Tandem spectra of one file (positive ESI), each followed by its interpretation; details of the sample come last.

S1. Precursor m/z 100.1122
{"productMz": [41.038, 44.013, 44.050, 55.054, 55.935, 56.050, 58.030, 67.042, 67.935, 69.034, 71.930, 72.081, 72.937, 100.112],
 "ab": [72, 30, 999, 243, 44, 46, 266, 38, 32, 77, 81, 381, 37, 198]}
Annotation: C6H14N+; most likely C6H13N as [M+H]+. No structure assigned. Confidence 0.97.
Chance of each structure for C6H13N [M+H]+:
CC1CCCCN1 (0.13)
Cyclohexylamine, NC1CCCCC1 (0.06)
2,5-dimethylpyrrolidine, CC1CCC(C)N1 (0.03)
something else (0.78)
Peak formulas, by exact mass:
41.038 C3H5+ loss of C3H9N
44.050 C2H6N+ loss of C4H8
55.054 C4H7+ loss of C2H7N
56.050 C3H6N+ loss of C3H8
72.081 C4H10N+ loss of C2H4
100.112 C6H14N+ (precursor)

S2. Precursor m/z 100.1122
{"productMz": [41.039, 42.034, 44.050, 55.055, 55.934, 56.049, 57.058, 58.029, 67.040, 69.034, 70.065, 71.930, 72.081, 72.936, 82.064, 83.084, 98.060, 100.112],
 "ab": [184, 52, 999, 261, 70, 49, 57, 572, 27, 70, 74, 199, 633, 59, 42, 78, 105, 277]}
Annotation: C6H14N+; most likely C6H13N as [M+H]+. No structure assigned. Confidence 0.97.
Chance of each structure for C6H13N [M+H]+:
CC1CCCCN1 (0.13)
Cyclohexylamine, NC1CCCCC1 (0.06)
2,5-dimethylpyrrolidine, CC1CCC(C)N1 (0.03)
something else (0.78)
Peak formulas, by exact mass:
41.039 C3H5+ loss of C3H9N
42.034 C2H4N+ loss of C4H10
44.050 C2H6N+ loss of C4H8
55.055 C4H7+ loss of C2H7N
56.049 C3H6N+ loss of C3H8
70.065 C4H8N+ loss of C2H6
72.081 C4H10N+ loss of C2H4
100.112 C6H14N+ (precursor)

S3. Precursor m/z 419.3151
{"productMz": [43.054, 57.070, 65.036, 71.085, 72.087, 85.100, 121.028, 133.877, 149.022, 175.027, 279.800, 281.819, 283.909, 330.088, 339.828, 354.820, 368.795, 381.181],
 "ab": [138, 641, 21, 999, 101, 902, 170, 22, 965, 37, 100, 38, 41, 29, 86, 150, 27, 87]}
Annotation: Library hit: Bis(3,5,5-trimethylhexyl) phthalate; C26H42O4; [M+H]+; CC(CCOC(=O)c1ccccc1C(=O)OCCC(C)CC(C)(C)C)CC(C)(C)C. The spectrum does not separate it from Maxacalcitol (C=C1C(=CC=C2CCCC3(C)C2CCC3C(C)OCCC(C)(C)O)CC(O)CC1O). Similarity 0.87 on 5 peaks.
Peak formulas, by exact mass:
43.054 C3H7+
57.070 C4H9+
71.085 C5H11+
85.100 C6H13+
149.022 C8H5O3+

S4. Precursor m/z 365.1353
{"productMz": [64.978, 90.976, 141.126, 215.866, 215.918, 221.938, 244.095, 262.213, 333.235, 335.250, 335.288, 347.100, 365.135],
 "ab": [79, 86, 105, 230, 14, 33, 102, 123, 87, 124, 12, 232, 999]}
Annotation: Not annotated.

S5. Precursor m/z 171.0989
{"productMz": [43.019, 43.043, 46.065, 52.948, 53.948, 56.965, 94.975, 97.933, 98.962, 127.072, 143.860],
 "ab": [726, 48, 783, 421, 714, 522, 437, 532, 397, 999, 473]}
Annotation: No annotation.

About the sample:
Source: Homo sapiens
Mass spectrometer: 6545 Q-TOF LC/MS
Data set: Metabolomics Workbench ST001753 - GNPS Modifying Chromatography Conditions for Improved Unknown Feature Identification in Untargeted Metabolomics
